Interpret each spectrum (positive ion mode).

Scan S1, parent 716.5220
(95.087 17)
(105.072 13)
(110.106 9)
(119.081 9)
(123.117 16) (C9H15+)
(134.102 14)
(135.116 11) (C10H15+)
(137.133 19) (C10H17+)
(155.003 10)
(175.146 10)
(263.234 16)
(306.277 27) (C20H36NO+)
(313.278 10) (C22H35N+•)
(442.235 10)
(479.335 10)
(573.486 11) (C37H65O4+)
(575.501 100) (C37H67O4+)
(576.506 53)
(577.500 29)
(599.500 10)
(695.374 10)
(713.513 10)
Assignment: phosphatidylethanolamine; PE 34:2; C39H74NO8P; [M+H]+. Sum composition; the individual chains are not resolved. It comes off at 725 s.

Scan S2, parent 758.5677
(83.087 9)
(84.889 4)
(86.101 6)
(88.101 7)
(93.072 7)
(95.089 6)
(109.106 8)
(127.037 5)
(145.104 5)
(162.075 5) (C6H12NO4+)
(184.073 100) (C5H15NO4P+)
(184.116 5)
(185.074 9)
(186.070 6)
(239.238 4) (C16H31O+)
(480.022 6)
(484.108 6)
(573.482 10)
(574.495 5)
(575.507 6)
(755.442 6)
(758.575 10) (precursor)
Assignment: phosphatidylcholine; PC 34:2; C42H80NO8P; [M+H]+. It comes off at 676 s.

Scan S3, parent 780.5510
(124.999 8) (C2H6O4P+)
(149.180 10)
(160.099 15)
(184.072 100) (C5H15NO4P+)
(185.076 17)
(185.097 15) (C13H13O+)
(205.015 8)
(207.993 15) (C9H5O4P+•)
(243.901 9)
(257.941 8)
(298.271 8)
(437.730 12)
(468.775 10)
(521.477 10)
(574.471 8)
(598.148 9)
(599.505 9) (C39H67O4+)
(607.805 8)
(634.654 14)
(655.083 9)
(710.943 10)
(775.958 10)
Assignment: Level 3: PC 36:5 | C44H78NO8P | [M+H]+. It comes off at 613 s.

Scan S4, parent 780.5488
(127.039 7) (C6H7O3+)
(149.141 6)
(162.072 13)
(184.073 100) (C5H15NO4P+)
(185.075 15)
(186.075 7)
(227.991 8)
(230.795 8)
(261.038 6)
(373.055 8)
(385.239 8) (C24H33O4+)
(553.160 6)
(597.486 7)
(599.526 7)
(608.178 6)
(638.622 10)
(646.966 7)
(651.611 6)
(664.620 7)
(711.850 6)
(769.463 7)
(778.521 5)
Assignment: C44H79NO8P+; most likely C44H78NO8P as [M+H]+. No structure assigned. Likely class: Glycerophospholipids. It comes off at 653 s.

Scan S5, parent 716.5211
(81.075 4)
(95.084 8)
(109.106 8)
(119.089 6)
(121.096 4)
(123.120 5)
(175.148 5) (C13H19+)
(239.240 10)
(263.237 10) (C18H31O+)
(264.240 4)
(282.281 5) (C18H36NO+)
(283.277 4)
(306.279 9) (C20H36NO+)
(313.270 6)
(314.271 6) (C18H36NO3+)
(337.275 4) (C21H37O3+)
(575.272 4)
(575.501 100) (C37H67O4+)
(576.505 46)
(577.509 16)
(599.503 7)
(621.482 5) (C34H70O7P+ (loss of C5H5NO))
Assignment: PE 34:2, C39H74NO8P, [M+H]+; phosphatidylethanolamine by its class-specific fragments. It comes off at 741 s.

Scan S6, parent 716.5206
(81.071 6)
(95.088 7)
(97.102 6) (C7H13+)
(109.102 8) (C8H13+)
(124.012 4)
(127.149 3)
(137.131 4)
(161.132 4)
(175.146 4)
(239.232 15)
(263.235 10) (C18H31O+)
(306.279 8) (C20H36NO+)
(313.277 6)
(319.258 4)
(337.279 5)
(338.271 4)
(573.484 5) (C37H65O4+)
(575.501 100) (C37H67O4+)
(576.285 3)
(576.506 52)
(576.593 4)
(577.509 13)
Assignment: Fragments are those of a phosphatidylethanolamine. Mass fits PE 34:2, C39H74NO8P, as [M+H]+. It comes off at 734 s.

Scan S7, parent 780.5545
(95.083 10)
(98.985 8) (H4O4P+)
(117.094 8)
(121.097 9)
(132.988 10)
(146.976 8)
(162.073 8)
(184.073 100) (C5H15NO4P+)
(185.075 12)
(186.081 8)
(187.012 6)
(276.117 8)
(323.995 7)
(425.315 8) (C25H46O3P+)
(482.824 7)
(598.491 5) (C35H69NO4P+)
(599.498 7)
(614.925 8)
(664.637 9)
(701.007 7)
(721.515 9) (C42H74O7P+ (loss of C2H5NO))
(780.552 18) (precursor)
Assignment: Level 3: PC 36:5 | C44H78NO8P | [M+H]+. It comes off at 689 s.

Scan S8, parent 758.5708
(125.001 9) (C2H6O4P+)
(145.058 12)
(184.074 100)
(185.090 12)
(194.881 7)
(227.202 10)
(262.231 8)
(263.227 8)
(291.854 11)
(313.967 9)
(335.272 7)
(486.154 10)
(497.371 7)
(573.480 21)
(574.487 8)
(575.504 9) (C37H67O4+)
(576.497 8) (C36H66NO4+)
(650.633 14)
(715.053 8)
(755.434 5)
(756.458 6)
(756.537 12)
Assignment: PC 34:2, C42H80NO8P, [M+H]+; phosphatidylcholine by its class-specific fragments. It comes off at 671 s.

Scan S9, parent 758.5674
(88.047 10)
(102.053 5)
(123.118 7)
(124.998 11)
(139.056 7)
(162.082 9)
(184.073 100) (C5H15NO4P+)
(185.079 10)
(262.045 5)
(264.267 7) (C18H34N+)
(284.992 8)
(294.119 7)
(296.704 7)
(335.256 5) (C21H35O3+)
(338.216 7)
(568.098 6)
(573.485 19) (C37H65O4+)
(575.504 13) (C37H67O4+)
(651.140 5)
(719.443 6)
(756.442 7)
(758.562 11) (precursor)
Assignment: Fragments are those of a phosphatidylcholine. Mass fits PC 34:2, C42H80NO8P, as [M+H]+. It comes off at 673 s.

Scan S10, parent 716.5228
(81.076 4)
(95.088 11)
(97.066 5) (C6H9O+)
(109.099 6)
(138.136 4)
(149.134 5)
(161.132 6) (C12H17+)
(163.149 4)
(203.184 5)
(239.236 12) (C16H31O+)
(240.236 4)
(245.230 4)
(263.239 11)
(282.276 4)
(319.028 4)
(337.274 5) (C21H37O3+)
(573.487 4)
(574.485 4)
(575.500 100) (C37H67O4+)
(576.505 34)
(577.511 7)
(600.511 4)
Assignment: Lipid: PE 34:2 (C39H74NO8P, [M+H]+). It comes off at 729 s.

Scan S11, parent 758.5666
(86.095 4) (C5H12N+)
(125.000 3)
(165.178 4)
(182.795 3)
(182.996 4)
(184.073 100) (C5H15NO4P+)
(184.130 4)
(185.077 11)
(280.253 2)
(326.027 3)
(326.262 2)
(352.979 2)
(404.055 3)
(456.183 2)
(459.063 2)
(502.336 3)
(544.483 3)
(573.479 3)
(574.493 3)
(630.165 3)
(755.465 6)
(758.565 12) (precursor)
Assignment: Lipid: PC 34:2 (C42H80NO8P, [M+H]+). It comes off at 686 s.

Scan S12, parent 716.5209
(85.104 5)
(96.089 4)
(107.090 5)
(109.101 9) (C8H13+)
(111.117 6) (C8H15+)
(123.114 7)
(124.087 5)
(134.108 5)
(239.237 13) (C16H31O+)
(240.238 7)
(245.229 6)
(263.235 5) (C18H31O+)
(264.247 5)
(306.282 9)
(313.272 8) (C19H37O3+)
(337.273 5) (C21H37O3+)
(500.866 5)
(575.502 100) (C37H67O4+)
(576.506 42)
(577.508 10)
(599.497 13)
(600.495 5)
Assignment: Level 3: PE 34:2 | C39H74NO8P | [M+H]+. Sum composition; the individual chains are not resolved. It comes off at 759 s.

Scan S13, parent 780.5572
(121.086 9) (C5H13O3+)
(142.954 8) (C4O4P+)
(146.080 7) (C6H12NO3+)
(157.085 9) (C8H13O3+)
(166.066 8) (C12H8N+)
(168.076 9)
(184.072 100) (C5H15NO4P+)
(184.119 7)
(205.004 8) (C10H6O3P+)
(208.002 6)
(263.033 6)
(330.140 7)
(363.046 7)
(385.008 6)
(487.035 7)
(520.340 6) (C26H51NO7P+)
(522.963 6)
(597.511 7)
(599.522 6)
(649.431 6)
(664.475 6)
(666.626 7)
Assignment: PC 36:5, C44H78NO8P, [M+H]+; phosphatidylcholine by its class-specific fragments. Sum composition; the individual chains are not resolved. It comes off at 620 s.

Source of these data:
Instrument: maXis Impact
Run type: blank
Method: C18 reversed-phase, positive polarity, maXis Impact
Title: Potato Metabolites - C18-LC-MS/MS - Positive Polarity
Keywords: Potato metabolites
